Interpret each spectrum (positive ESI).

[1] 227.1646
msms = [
    (97.1054, 198),
    (99.0439, 429, "C5H7O2+ (C8H16O lost)"),
    (107.0827, 237),
    (109.1007, 383, "C8H13+ (C5H10O3 lost)"),
    (121.1070, 349),
    (123.0811, 257, "C8H11O+ (C5H12O2 lost)"),
    (127.1109, 407, "C8H15O+ (C5H8O2 lost)"),
    (133.1030, 207),
    (141.0911, 243, "C8H13O2+ (C5H10O lost)"),
    (149.1344, 295),
    (151.1128, 595, "C10H15O+ (C3H8O2 lost)"),
    (153.0936, 341),
    (167.1441, 346, "C11H19O+ (C2H4O2 lost)"),
    (173.1327, 192, "C13H17+ (3 H2O lost)"),
    (191.1429, 375, "C13H19O+ (2 H2O lost)"),
    (209.1539, 999, "C13H21O2+ (H2O lost)"),
    (210.1580, 220),
    (227.1658, 321, "C13H23O3+ precursor")
]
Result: The ion is C13H23O3+. Observed at 267 s.

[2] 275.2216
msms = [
    (83.0870, 249),
    (95.0848, 313, "C7H11+ (C8H20O4 lost)"),
    (97.1038, 195),
    (99.0455, 190),
    (109.1001, 240, "C8H13+ (C7H18O4 lost)"),
    (119.0850, 247, "C9H11+ (C6H20O4 lost)"),
    (123.1166, 275, "C9H15+ (C6H16O4 lost)"),
    (147.1170, 205, "C11H15+ (C4H16O4 lost)"),
    (149.0229, 268),
    (151.1126, 226, "C10H15O+ (C5H16O3 lost)"),
    (165.1272, 245),
    (193.1978, 343),
    (203.1793, 628, "C15H23+ (H8O4 lost)"),
    (211.2053, 879, "C14H27O+ (CH2O2 + H2O lost)"),
    (221.1888, 999, "C15H25O+ (3 H2O lost)"),
    (239.2012, 860, "C15H27O2+ (2 H2O lost)"),
    (240.2053, 336),
    (257.2073, 249)
]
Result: Ion C15H31O4+, likely [M+H]+ of C15H30O4; structure open. Observed at 311 s.

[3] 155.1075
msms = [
    (81.0682, 41),
    (83.0509, 32),
    (87.0808, 45, "C5H11O+ (C4H4O lost)"),
    (91.0525, 25),
    (93.0719, 60),
    (95.0491, 111, "C6H7O+ (C3H8O lost)"),
    (95.0863, 89, "C7H11+ (C2H4O2 lost)"),
    (96.0885, 25),
    (99.0448, 57, "C5H7O2+ (C4H8 lost)"),
    (109.0657, 29),
    (109.1016, 999, "C8H13+ (CH2O2 lost)"),
    (110.1037, 147),
    (113.0624, 29),
    (119.0881, 34),
    (128.1474, 30),
    (137.0964, 314, "C9H13O+ (H2O lost)"),
    (153.0878, 24),
    (155.1071, 405, "C9H15O2+ precursor")
]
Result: Ion C9H15O2+, likely [M+H]+ of C9H14O2; structure open. Observed at 275 s.
Chance of each structure for C9H14O2 [M+H]+: 2-nonen-4-olide, CCCCCC1C=CC(=O)O1: 0.43; 2-butan-2-yl-2,3-dihydropyran-6-one, CCC(C)C1CC=CC(=O)O1: 0.05; 2-butyl-3-methyl-2H-furan-5-one, CCCCC1OC(=O)C=C1C: 0.03; other: 0.49

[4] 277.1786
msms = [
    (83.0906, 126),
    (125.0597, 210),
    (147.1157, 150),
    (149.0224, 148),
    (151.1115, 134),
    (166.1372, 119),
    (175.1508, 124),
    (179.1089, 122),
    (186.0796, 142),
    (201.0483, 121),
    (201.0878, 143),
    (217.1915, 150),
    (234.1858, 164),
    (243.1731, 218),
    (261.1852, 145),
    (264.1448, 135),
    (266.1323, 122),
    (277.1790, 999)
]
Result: Not annotated. Observed at 306 s.

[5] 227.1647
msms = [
    (99.0435, 186, "C5H7O2+ (C8H16O lost)"),
    (109.1017, 217, "C8H13+ (C5H10O3 lost)"),
    (121.1003, 204, "C9H13+ (C4H10O3 lost)"),
    (123.0828, 217),
    (125.0959, 342, "C8H13O+ (C5H10O2 lost)"),
    (127.0759, 922, "C7H11O2+ (C6H12O lost)"),
    (127.1128, 289, "C8H15O+ (C5H8O2 lost)"),
    (135.1172, 217, "C10H15+ (C3H8O3 lost)"),
    (151.1137, 225),
    (163.1138, 256),
    (169.1234, 267, "C10H17O2+ (C3H6O lost)"),
    (191.1434, 242, "C13H19O+ (2 H2O lost)"),
    (208.1399, 213),
    (209.1154, 496),
    (209.1538, 999, "C13H21O2+ (H2O lost)"),
    (210.1588, 215),
    (211.1363, 230),
    (227.1647, 416, "C13H23O3+ precursor")
]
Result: The ion is C13H23O3+. Observed at 235 s.

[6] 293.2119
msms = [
    (95.0485, 39, "C6H7O+ (C12H22O2 lost)"),
    (121.1017, 35, "C9H13+ (C9H16O3 lost)"),
    (123.1160, 24, "C9H15+ (C9H14O3 lost)"),
    (131.0896, 31),
    (149.0937, 23),
    (151.1115, 256, "C10H15O+ (C8H14O2 lost)"),
    (152.1169, 49),
    (159.1157, 25),
    (163.1105, 34),
    (165.0186, 42),
    (170.1183, 27),
    (177.1264, 33, "C12H17O+ (C6H12O2 lost)"),
    (223.1319, 45, "C13H19O3+ (C5H10 lost)"),
    (224.1364, 36),
    (257.1886, 30, "C18H25O+ (2 H2O lost)"),
    (275.2021, 97, "C18H27O2+ (H2O lost)"),
    (277.2176, 68),
    (293.2123, 999, "C18H29O3+ precursor")
]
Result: The ion is C18H29O3+. Observed at 355 s.
Chance of each structure for C18H28O3 [M+H]+: Mueggelone, CCC=CCC1OC1C=CC1CCCCCCCC(=O)O1: 0.10; 12,13(S)-EOTrE, CCC=CCC1OC1=CC=CCCCCCCCC(=O)O: 0.08; other: 0.82

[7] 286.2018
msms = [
    (86.0966, 166, "C5H12N+"),
    (93.0693, 96, "C7H9+ (C8H19NO4 lost)"),
    (95.0873, 142),
    (125.0955, 91, "C8H13O+ (C7H15NO3 lost)"),
    (132.1017, 186, "C6H14NO2+ (C9H14O2 lost)"),
    (137.0970, 108, "C9H13O+ (C6H15NO3 lost)"),
    (139.0716, 102),
    (155.1074, 999, "C9H15O2+ (C6H13NO2 lost)"),
    (163.1152, 87),
    (225.1471, 89, "C13H21O3+ (C2H7NO lost)"),
    (240.1926, 164),
    (249.1875, 94),
    (251.1982, 165),
    (265.1120, 92),
    (267.1562, 86),
    (267.1988, 86),
    (269.1791, 89),
    (286.2009, 384, "C15H28NO4+ precursor")
]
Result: The ion is C15H28NO4+. Likely class: Carboxylic acids and derivatives. Observed at 285 s.

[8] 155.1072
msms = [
    (81.0331, 27),
    (81.0717, 51),
    (93.0728, 33),
    (95.0500, 32),
    (95.0851, 83, "C7H11+ (C2H4O2 lost)"),
    (99.0437, 38),
    (109.0646, 50, "C7H9O+ (C2H6O lost)"),
    (109.1008, 999, "C8H13+ (CH2O2 lost)"),
    (110.1065, 91),
    (110.1260, 26),
    (111.0803, 29),
    (113.0957, 28),
    (119.0863, 57, "C9H11+ (2 H2O lost)"),
    (126.1007, 28),
    (136.0892, 23),
    (137.0968, 272, "C9H13O+ (H2O lost)"),
    (138.0975, 43),
    (155.1063, 422, "C9H15O2+ precursor")
]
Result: The ion is C9H15O2+. Observed at 274 s.

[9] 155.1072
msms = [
    (85.0285, 74, "C4H5O2+ (C5H10 lost)"),
    (87.0473, 28),
    (91.0538, 52, "C7H7+ (C2H8O2 lost)"),
    (93.0698, 115, "C7H9+ (C2H6O2 lost)"),
    (95.0488, 47, "C6H7O+ (C3H8O lost)"),
    (95.0856, 496, "C7H11+ (C2H4O2 lost)"),
    (96.0872, 33),
    (99.0430, 62),
    (99.0817, 78),
    (101.0597, 34, "C5H9O2+ (C4H6 lost)"),
    (109.1014, 190, "C8H13+ (CH2O2 lost)"),
    (110.1040, 31),
    (113.0613, 97),
    (119.0851, 117, "C9H11+ (2 H2O lost)"),
    (127.1119, 56, "C8H15O+ (CO lost)"),
    (137.0961, 241, "C9H13O+ (H2O lost)"),
    (138.0961, 59),
    (155.1074, 999, "C9H15O2+ precursor")
]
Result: The ion is C9H15O2+. Observed at 229 s.

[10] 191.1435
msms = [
    (95.0873, 99),
    (107.0843, 151),
    (109.0646, 111, "C7H9O+ (C6H10 lost)"),
    (111.1024, 146),
    (119.0560, 114),
    (121.0643, 99, "C8H9O+ (C5H10 lost)"),
    (133.1020, 999, "C10H13+ (C3H6O lost)"),
    (134.1034, 172),
    (135.0452, 111),
    (137.0972, 162),
    (149.1335, 242, "C11H17+ (C2H2O lost)"),
    (156.1081, 103),
    (158.1050, 108),
    (173.1020, 118),
    (173.1316, 331, "C13H17+ (H2O lost)"),
    (174.1333, 154),
    (175.1486, 109),
    (191.1441, 605, "C13H19O+ precursor")
]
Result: The ion is C13H19O+. Observed at 227 s.
Chance of each structure for C13H18O [M+H]+: Megastigmatrienone, C=CC=CC1C(C)=CC(=O)CC1(C)C: 0.07; 4-(2,4,4-trimethylcyclohexa-1,5-dien-1-yl)but-3-en-2-one, CC(=O)C=CC1=C(C)CC(C)(C)C=C1: 0.05; other: 0.88

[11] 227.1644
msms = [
    (93.0691, 150, "C7H9+ (C6H14O3 lost)"),
    (95.0503, 177),
    (99.0813, 169, "C6H11O+ (C7H12O2 lost)"),
    (109.1008, 240, "C8H13+ (C5H10O3 lost)"),
    (123.0807, 155, "C8H11O+ (C5H12O2 lost)"),
    (125.0965, 134, "C8H13O+ (C5H10O2 lost)"),
    (127.0762, 999, "C7H11O2+ (C6H12O lost)"),
    (127.1109, 183, "C8H15O+ (C5H8O2 lost)"),
    (133.1001, 145),
    (135.1165, 137, "C10H15+ (C3H8O3 lost)"),
    (151.1131, 151),
    (153.0928, 263),
    (163.1139, 179),
    (181.1232, 186, "C11H17O2+ (C2H6O lost)"),
    (191.1426, 327, "C13H19O+ (2 H2O lost)"),
    (209.1146, 260),
    (209.1539, 633, "C13H21O2+ (H2O lost)"),
    (227.1639, 406, "C13H23O3+ precursor")
]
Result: The ion is C13H23O3+. Observed at 232 s.

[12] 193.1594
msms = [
    (91.0562, 93),
    (93.0703, 201, "C7H9+ (C6H12O lost)"),
    (99.0793, 142),
    (107.0850, 227, "C8H11+ (C5H10O lost)"),
    (119.0496, 89),
    (123.1158, 93, "C9H15+ (C4H6O lost)"),
    (126.0428, 85),
    (133.1016, 474, "C10H13+ (C3H8O lost)"),
    (135.1172, 711, "C10H15+ (C3H6O lost)"),
    (136.1228, 178),
    (147.1156, 87),
    (152.1128, 86),
    (159.1232, 110),
    (161.0605, 238),
    (175.1491, 836, "C13H19+ (H2O lost)"),
    (176.1523, 259),
    (177.1340, 89),
    (193.1588, 999, "C13H21O+ precursor")
]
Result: The ion is C13H21O+. Observed at 253 s.
Chance of each structure for C13H20O [M+H]+: Ionone, CC(=O)C=CC1C(C)=CCCC1(C)C: 0.09; beta-ionone, CC(=O)C=CC1=C(C)CCCC1(C)C: 0.09; Edulan II, CC1CC=C2C(C)(C)CC=CC2(C)O1: 0.07; CC(=O)CCC1=C(C)C=CCC1(C)C: 0.04; Isospirene, CC1=CCC(C)C(C)C12C=CC(C)O2: 0.03; other: 0.68

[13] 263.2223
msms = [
    (83.0906, 53),
    (89.0596, 911),
    (107.0731, 59),
    (113.1288, 88),
    (114.1382, 54),
    (117.0751, 54),
    (133.0858, 482),
    (135.1094, 52),
    (151.0968, 999, "C6H15O4+ (C8H16 lost)"),
    (152.1004, 165),
    (157.1582, 121, "C10H21O+ (C4H10O3 lost)"),
    (159.1656, 54),
    (165.0963, 52),
    (201.1841, 253, "C12H25O2+ (C2H6O2 lost)"),
    (218.1518, 56),
    (223.1607, 54),
    (250.1353, 65),
    (263.2235, 512, "C14H31O4+ precursor")
]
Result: Ion C14H31O4+, likely [M+H]+ of C14H30O4; structure open. Likely class: Organooxygen compounds. Observed at 322 s.
Chance of each structure for C14H30O4 [M+H]+: 2-[2-(2-octoxyethoxy)ethoxy]ethanol, CCCCCCCCOCCOCCOCCO: 0.50; 2-[2-[2-(2-ethylhexoxy)ethoxy]ethoxy]ethanol, CCCCC(CC)COCCOCCOCCO: 0.04; other: 0.46

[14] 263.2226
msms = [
    (89.0601, 721),
    (107.0713, 71, "C4H11O3+ (C10H20O lost)"),
    (111.1156, 49),
    (113.1335, 66, "C8H17+ (C6H14O4 lost)"),
    (117.0923, 32),
    (119.0863, 51, "C9H11+ (C5H20O4 lost)"),
    (130.0988, 32),
    (133.0855, 408),
    (134.0885, 80),
    (151.0963, 999, "C6H15O4+ (C8H16 lost)"),
    (151.1255, 36),
    (152.1005, 99),
    (157.1567, 158),
    (173.1333, 36),
    (201.1824, 65),
    (245.1953, 53),
    (247.0854, 49),
    (263.2217, 445, "C14H31O4+ precursor")
]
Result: Ion C14H31O4+, likely [M+H]+ of C14H30O4; structure open. Likely class: Organooxygen compounds. Observed at 323 s.
Chance of each structure for C14H30O4 [M+H]+: 2-[2-(2-octoxyethoxy)ethoxy]ethanol, CCCCCCCCOCCOCCOCCO: 0.50; 2-[2-[2-(2-ethylhexoxy)ethoxy]ethoxy]ethanol, CCCCC(CC)COCCOCCOCCO: 0.04; other: 0.46

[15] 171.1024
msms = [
    (81.0728, 69),
    (83.0862, 174, "C6H11+ (C3H4O3 lost)"),
    (91.0530, 56),
    (93.0694, 118, "C7H9+ (C2H6O3 lost)"),
    (95.0843, 47),
    (97.1014, 762, "C7H13+ (C2H2O3 lost)"),
    (98.1034, 51),
    (107.0879, 110),
    (109.1011, 53, "C8H13+ (CH2O3 lost)"),
    (111.0797, 81, "C7H11O+ (C2H4O2 lost)"),
    (125.0960, 999, "C8H13O+ (CH2O2 lost)"),
    (126.0999, 107),
    (135.0830, 75),
    (143.1051, 108),
    (153.0911, 200, "C9H13O2+ (H2O lost)"),
    (155.1071, 137),
    (161.0849, 62),
    (171.1019, 223, "C9H15O3+ precursor")
]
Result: The ion is C9H15O3+. Observed at 207 s.

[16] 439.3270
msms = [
    (87.0451, 91, "C4H7O2+"),
    (89.0599, 733, "C4H9O2+"),
    (109.1006, 77, "C8H13+"),
    (113.1313, 98),
    (117.0907, 108, "C6H13O2+"),
    (133.0869, 763, "C6H13O3+"),
    (157.1594, 269, "C10H21O+"),
    (177.1131, 427, "C8H17O4+"),
    (178.1157, 125),
    (201.1870, 302),
    (202.1894, 92),
    (221.1406, 101),
    (245.2128, 307, "C14H29O3+ (C8H18O5 lost)"),
    (309.1914, 81, "C14H29O7+ (C8H18O lost)"),
    (327.2003, 266, "C14H31O8+ (C8H16 lost)"),
    (328.2042, 81),
    (437.1997, 69),
    (439.3271, 999, "C22H47O8+ precursor")
]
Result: Ion C22H47O8+, likely [M+H]+ of C22H46O8; structure open. Likely class: Organooxygen compounds. Observed at 332 s.
Chance of each structure for C22H46O8 [M+H]+: CCCCCCCCOCCOCCOCCOCCOCCOCCOCCO: 0.27; other: 0.73

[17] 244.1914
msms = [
    (95.0860, 68, "C7H11+ (C6H15NO3 lost)"),
    (100.0752, 54, "C5H10NO+ (C8H16O2 lost)"),
    (123.0434, 52, "C7H7O2+ (C6H19NO lost)"),
    (138.1331, 66),
    (149.0974, 48),
    (149.1314, 56),
    (163.1492, 85, "C12H19+ (CH7NO3 lost)"),
    (167.1490, 62),
    (173.1337, 54, "C13H17+ (H9NO3 lost)"),
    (180.1763, 271),
    (181.1584, 58, "C12H21O+ (CH5NO2 lost)"),
    (189.1121, 55),
    (189.1377, 43),
    (198.1852, 93, "C12H24NO+ (CH2O2 lost)"),
    (208.1681, 80),
    (225.1454, 55),
    (226.1815, 999, "C13H24NO2+ (H2O lost)"),
    (227.1843, 238)
]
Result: Ion C13H26NO3+, likely [M+H]+ of C13H25NO3; structure open. Observed at 261 s.

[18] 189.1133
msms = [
    (79.0533, 13),
    (83.0858, 24, "C6H11+ (C3H6O4 lost)"),
    (97.1013, 152, "C7H13+ (C2H4O4 lost)"),
    (98.1039, 34),
    (99.0790, 21),
    (101.0971, 21, "C6H13O+ (C3H4O3 lost)"),
    (107.0856, 57, "C8H11+ (CH6O4 lost)"),
    (117.0724, 17),
    (125.0966, 367, "C8H13O+ (CH2O2 + H2O lost)"),
    (126.0992, 70),
    (133.1031, 12),
    (135.0811, 43, "C9H11O+ (3 H2O lost)"),
    (143.1064, 38, "C8H15O2+ (CH2O2 lost)"),
    (153.0910, 34, "C9H13O2+ (2 H2O lost)"),
    (171.1021, 600, "C9H15O3+ (H2O lost)"),
    (172.1057, 72),
    (189.1132, 999, "C9H17O4+ precursor")
]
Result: C9H16O4, seen as [M+H]+. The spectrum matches Azelaic acid, O=C(O)CCCCCCCC(=O)O (MSI level 2). Lipid shorthand: FA 9:1;O2. Belongs to Lipids and lipid-like molecules / Fatty Acyls. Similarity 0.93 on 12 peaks. Observed at 208 s.

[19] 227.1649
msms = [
    (83.0852, 211, "C6H11+ (C7H12O3 lost)"),
    (95.0858, 292, "C7H11+ (C6H12O3 lost)"),
    (99.0817, 275),
    (107.0864, 296, "C8H11+ (C5H12O3 lost)"),
    (109.1014, 843, "C8H13+ (C5H10O3 lost)"),
    (121.1012, 211, "C9H13+ (C4H10O3 lost)"),
    (123.0802, 366, "C8H11O+ (C5H12O2 lost)"),
    (126.0962, 164),
    (127.0746, 205, "C7H11O2+ (C6H12O lost)"),
    (127.1113, 999, "C8H15O+ (C5H8O2 lost)"),
    (151.1118, 524, "C10H15O+ (C3H8O2 lost)"),
    (169.1223, 211, "C10H17O2+ (C3H6O lost)"),
    (191.1424, 351, "C13H19O+ (2 H2O lost)"),
    (191.1671, 198),
    (209.1540, 833, "C13H21O2+ (H2O lost)"),
    (210.1573, 492),
    (211.1734, 234),
    (227.1642, 760, "C13H23O3+ precursor")
]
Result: The ion is C13H23O3+. Observed at 340 s.

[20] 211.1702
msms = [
    (95.0861, 149, "C7H11+ (C6H12O2 lost)"),
    (107.0853, 115, "C8H11+ (C5H12O2 lost)"),
    (109.1015, 709, "C8H13+ (C5H10O2 lost)"),
    (119.0871, 262),
    (121.1011, 119, "C9H13+ (C4H10O2 lost)"),
    (123.1164, 92, "C9H15+ (C4H8O2 lost)"),
    (133.1012, 177, "C10H13+ (C3H10O2 lost)"),
    (134.1056, 111),
    (135.1173, 902, "C10H15+ (C3H8O2 lost)"),
    (136.1191, 117),
    (137.0964, 196, "C9H13O+ (C4H10O lost)"),
    (138.0996, 95),
    (151.1492, 138, "C11H19+ (C2H4O2 lost)"),
    (175.1487, 426, "C13H19+ (2 H2O lost)"),
    (192.1488, 95),
    (193.1592, 881, "C13H21O+ (H2O lost)"),
    (194.1629, 147),
    (211.1703, 999, "C13H23O2+ precursor")
]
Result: The ion is C13H23O2+. Observed at 234 s.

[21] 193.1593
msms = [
    (91.0580, 127),
    (93.0718, 246),
    (105.0701, 128, "C8H9+ (C5H12O lost)"),
    (107.0858, 203, "C8H11+ (C5H10O lost)"),
    (111.0815, 68, "C7H11O+ (C6H10 lost)"),
    (115.0534, 87),
    (119.0836, 137),
    (123.0763, 68),
    (133.1017, 193, "C10H13+ (C3H8O lost)"),
    (135.0452, 68),
    (135.1171, 675, "C10H15+ (C3H6O lost)"),
    (137.0947, 192),
    (149.0996, 122),
    (151.0748, 76),
    (175.1484, 709, "C13H19+ (H2O lost)"),
    (176.1072, 95),
    (179.0956, 69),
    (193.1587, 999, "C13H21O+ precursor")
]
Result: The ion is C13H21O+. Observed at 251 s.
Chance of each structure for C13H20O [M+H]+: Ionone, CC(=O)C=CC1C(C)=CCCC1(C)C: 0.23; beta-ionone, CC(=O)C=CC1=C(C)CCCC1(C)C: 0.17; pseudoionone, CC(=O)C=CC=C(C)CCC=C(C)C: 0.09; CC(=O)CCC1=C(C)C=CCC1(C)C: 0.06; other: 0.45

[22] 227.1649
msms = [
    (83.0852, 237, "C6H11+ (C7H12O3 lost)"),
    (95.0835, 170),
    (99.0415, 170),
    (107.0881, 168),
    (109.1007, 310, "C8H13+ (C5H10O3 lost)"),
    (119.0915, 137),
    (123.0800, 149, "C8H11O+ (C5H12O2 lost)"),
    (127.1120, 487, "C8H15O+ (C5H8O2 lost)"),
    (133.1013, 170, "C10H13+ (C3H10O3 lost)"),
    (139.1092, 208),
    (149.1330, 241, "C11H17+ (C2H6O3 lost)"),
    (151.1128, 203, "C10H15O+ (C3H8O2 lost)"),
    (152.1139, 154),
    (173.1308, 175),
    (191.1444, 192),
    (209.1532, 999, "C13H21O2+ (H2O lost)"),
    (215.1386, 154),
    (227.1661, 242, "C13H23O3+ precursor")
]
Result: The ion is C13H23O3+. Observed at 337 s.

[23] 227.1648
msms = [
    (99.0442, 352, "C5H7O2+ (C8H16O lost)"),
    (109.1022, 178, "C8H13+ (C5H10O3 lost)"),
    (123.0806, 200, "C8H11O+ (C5H12O2 lost)"),
    (123.1178, 76, "C9H15+ (C4H8O3 lost)"),
    (125.0973, 102),
    (127.1125, 275, "C8H15O+ (C5H8O2 lost)"),
    (133.1004, 152, "C10H13+ (C3H10O3 lost)"),
    (135.0815, 118),
    (151.1115, 240, "C10H15O+ (C3H8O2 lost)"),
    (153.0944, 95),
    (167.1439, 179, "C11H19O+ (C2H4O2 lost)"),
    (169.1243, 91),
    (173.1313, 130, "C13H17+ (3 H2O lost)"),
    (191.1426, 158, "C13H19O+ (2 H2O lost)"),
    (192.1476, 88),
    (209.1530, 999, "C13H21O2+ (H2O lost)"),
    (210.1566, 198),
    (227.1662, 457, "C13H23O3+ precursor")
]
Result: The ion is C13H23O3+. Observed at 269 s.

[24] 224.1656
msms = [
    (99.0457, 166),
    (107.0845, 219, "C8H11+ (C5H11NO2 lost)"),
    (123.0785, 106),
    (125.0967, 418, "C8H13O+ (C5H9NO lost)"),
    (126.0975, 140),
    (134.0958, 999, "C9H12N+ (C4H10O2 lost)"),
    (135.0784, 123),
    (137.0996, 148),
    (143.1066, 708, "C8H15O2+ (C5H7N lost)"),
    (146.0985, 151),
    (151.0773, 107),
    (166.1223, 149, "C10H16NO+ (C3H6O lost)"),
    (188.1424, 260, "C13H18N+ (2 H2O lost)"),
    (205.1233, 137),
    (206.1204, 171),
    (206.1538, 315, "C13H20NO+ (H2O lost)"),
    (207.1388, 379, "C13H19O2+ (NH3 lost)"),
    (224.1653, 735, "C13H22NO2+ precursor")
]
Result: The ion is C13H22NO2+. Observed at 260 s.

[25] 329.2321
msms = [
    (97.1005, 159, "C7H13+"),
    (139.1103, 187),
    (149.1294, 142),
    (155.1071, 161, "C9H15O2+ (C9H18O3 lost)"),
    (157.1225, 172, "C9H17O2+ (C9H16O3 lost)"),
    (167.1091, 153),
    (171.1019, 144, "C9H15O3+ (C9H18O2 lost)"),
    (193.1225, 195),
    (211.1331, 487, "C12H19O3+ (C6H14O2 lost)"),
    (277.2130, 122),
    (292.1991, 127),
    (293.2124, 999, "C18H29O3+ (2 H2O lost)"),
    (294.2139, 223),
    (295.2336, 163),
    (309.2082, 140),
    (311.2232, 425, "C18H31O4+ (H2O lost)"),
    (312.2251, 190),
    (329.2301, 575, "C18H33O5+ precursor")
]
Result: The ion is C18H33O5+. Observed at 281 s.

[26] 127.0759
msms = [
    (81.0708, 93, "C6H9+ (CH2O2 lost)"),
    (83.0502, 395, "C5H7O+ (C2H4O lost)"),
    (84.0338, 13),
    (84.0508, 103),
    (85.0758, 68),
    (99.0798, 148, "C6H11O+ (CO lost)"),
    (100.0830, 31),
    (109.0646, 65, "C7H9O+ (H2O lost)"),
    (109.0995, 140),
    (127.0758, 999, "C7H11O2+ precursor")
]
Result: The ion is C7H11O2+. Observed at 228 s.
Chance of each structure for C7H10O2 [M+H]+: 5-methyl-3-oxohex-4-enal, CC(C)=CC(=O)CC=O: 0.16; ethenyl 3-methylbut-2-enoate, C=COC(=O)C=C(C)C: 0.08; other: 0.76

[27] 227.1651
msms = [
    (99.0445, 195, "C5H7O2+ (C8H16O lost)"),
    (109.1019, 196, "C8H13+ (C5H10O3 lost)"),
    (123.0796, 147, "C8H11O+ (C5H12O2 lost)"),
    (127.0774, 135),
    (127.1118, 123, "C8H15O+ (C5H8O2 lost)"),
    (133.1023, 163),
    (135.0813, 136),
    (141.0898, 158),
    (151.1127, 159, "C10H15O+ (C3H8O2 lost)"),
    (167.1440, 373, "C11H19O+ (C2H4O2 lost)"),
    (173.1342, 172),
    (175.1127, 113, "C12H15O+ (CH8O2 lost)"),
    (180.1349, 112),
    (191.1057, 123),
    (191.1409, 250),
    (209.1540, 999, "C13H21O2+ (H2O lost)"),
    (210.1543, 223),
    (227.1652, 478, "C13H23O3+ precursor")
]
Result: The ion is C13H23O3+. Observed at 268 s.

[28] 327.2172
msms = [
    (99.0435, 476, "C5H7O2+"),
    (123.0799, 686, "C8H11O+"),
    (125.0956, 634, "C8H13O+"),
    (137.0955, 535, "C9H13O+ (C9H18O4 lost)"),
    (143.1073, 474, "C8H15O2+ (C10H16O3 lost)"),
    (155.1032, 488),
    (163.1125, 436, "C11H15O+ (C7H16O4 lost)"),
    (183.1014, 888, "C10H15O3+ (C8H16O2 lost)"),
    (209.1197, 410),
    (209.1548, 999, "C13H21O2+ (C5H10O3 lost)"),
    (227.1638, 408, "C13H23O3+ (C5H8O2 lost)"),
    (273.1872, 478),
    (291.1942, 931, "C18H27O3+ (2 H2O lost)"),
    (307.1892, 434),
    (308.1967, 457, "C18H28O4+•"),
    (309.2035, 848),
    (311.2209, 445),
    (327.2167, 469, "C18H31O5+ precursor")
]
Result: Tentative composition C18H31O5+. Observed at 243 s.

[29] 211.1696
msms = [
    (83.0834, 89),
    (93.0688, 99),
    (99.0439, 396, "C5H7O2+ (C8H16 lost)"),
    (107.0869, 155),
    (109.1015, 91, "C8H13+ (C5H10O2 lost)"),
    (125.0960, 118, "C8H13O+ (C5H10O lost)"),
    (127.0766, 92),
    (133.1008, 294, "C10H13+ (C3H10O2 lost)"),
    (135.1165, 999, "C10H15+ (C3H8O2 lost)"),
    (136.1199, 143),
    (141.0903, 162, "C8H13O2+ (C5H10 lost)"),
    (153.1249, 104),
    (171.1000, 125),
    (175.1478, 854, "C13H19+ (2 H2O lost)"),
    (193.1211, 92),
    (193.1594, 808, "C13H21O+ (H2O lost)"),
    (194.1618, 102),
    (211.1698, 319, "C13H23O2+ precursor")
]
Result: Ion C13H23O2+, likely [M+H]+ of C13H22O2; structure open. Observed at 251 s.

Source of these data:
Listed for the study as a whole: Homo sapiens, environmental samples
Instrument: maXis
Preparation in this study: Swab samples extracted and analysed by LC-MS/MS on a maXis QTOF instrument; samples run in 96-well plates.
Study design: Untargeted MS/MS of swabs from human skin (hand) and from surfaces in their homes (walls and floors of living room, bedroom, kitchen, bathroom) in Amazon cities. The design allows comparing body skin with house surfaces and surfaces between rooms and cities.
Material: house floor surface
Dataset: Amazon skin and environmental samples
Repository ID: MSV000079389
